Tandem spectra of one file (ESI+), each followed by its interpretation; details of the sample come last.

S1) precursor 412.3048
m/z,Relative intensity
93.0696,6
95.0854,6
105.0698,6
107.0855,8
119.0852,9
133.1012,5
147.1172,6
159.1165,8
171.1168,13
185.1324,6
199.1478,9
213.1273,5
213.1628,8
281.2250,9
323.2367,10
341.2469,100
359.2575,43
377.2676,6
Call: Composition C23H42NO5+; not identified further. Class: Steroids and steroid derivatives. (p = 1.00). Retention time: 5.8 min.
Assigned peaks: 93.0696 = C7H9+; 95.0854 = C7H11+; 105.0698 = C8H9+; 107.0855 = C8H11+; 119.0852 = C9H11+; 133.1012 = C10H13+; 147.1172 = C11H15+; 159.1165 = C12H15+; 171.1168 = C13H15+; 185.1324 = C14H17+; 199.1478 = C15H19+; 213.1273 = C15H17O+; 213.1628 = C16H21+; 323.2367 = C23H31O+ (H11NO4 lost); 341.2469 = C23H33O2+ (H9NO3 lost); 359.2575 = C23H35O3+ (2 H2O + NH3 lost); 377.2676 = C23H37O4+ (H2O + NH3 lost)

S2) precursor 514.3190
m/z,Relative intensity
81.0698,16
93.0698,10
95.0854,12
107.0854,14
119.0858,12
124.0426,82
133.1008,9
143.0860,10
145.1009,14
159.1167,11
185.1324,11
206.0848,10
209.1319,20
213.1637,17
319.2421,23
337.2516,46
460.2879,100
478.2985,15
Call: C27H48NO6S+; most likely C27H47NO6S as [M+H]+. No structure assigned. Class: Steroids and steroid derivatives. (p = 0.95). Retention time: 5.8 min.
Assigned peaks: 81.0698 = C6H9+; 93.0698 = C7H9+; 95.0854 = C7H11+; 107.0854 = C8H11+; 119.0858 = C9H11+; 124.0426 = C3H10NO2S+; 133.1008 = C10H13+; 143.0860 = C11H11+; 145.1009 = C11H13+; 159.1167 = C12H15+; 185.1324 = C14H17+; 206.0848 = C8H16NO3S+; 209.1319 = C16H17+; 213.1637 = C16H21+; 319.2421 = C24H31+; 337.2516 = C24H33O+; 460.2879 = C27H42NO3S+ (3 H2O lost); 478.2985 = C27H44NO4S+ (2 H2O lost)
Candidates for C27H47NO6S [M+H]+, with the chance of each: 45% CC(CCC(=O)NCCS(C)(=O)=O)C1CCC2C3C(O)CC4CC(O)CCC4(C)C3CC(O)C12C; 4% CC(CCC(=O)NCCS(C)(=O)=O)C1CCC2C3C(O)C(O)C4CC(O)CCC4(C)C3CCC12C (in silico); 51% something else

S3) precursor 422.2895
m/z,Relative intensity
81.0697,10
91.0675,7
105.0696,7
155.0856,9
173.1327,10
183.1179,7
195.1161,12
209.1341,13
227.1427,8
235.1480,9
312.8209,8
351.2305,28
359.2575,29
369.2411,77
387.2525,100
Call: Composition C24H40NO5+; not identified further. Class: Steroids and steroid derivatives. (p = 0.96). Retention time: 5.8 min.
Assigned peaks: 81.0697 = C6H9+; 105.0696 = C8H9+; 155.0856 = C12H11+; 173.1327 = C13H17+; 195.1161 = C15H15+; 227.1427 = C16H19O+; 351.2305 = C24H31O2+ (H9NO3 lost); 359.2575 = C23H35O3+ (CH5NO2 lost); 369.2411 = C24H33O3+ (2 H2O + NH3 lost); 387.2525 = C24H35O4+ (H2O + NH3 lost)

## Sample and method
Organism: Mus musculus
Acquired on: Q Exactive
Genotype: Baat knockout
Material: gallbladder
Extract: 70% methanol
Study: BAAT knockout mouse metabolome
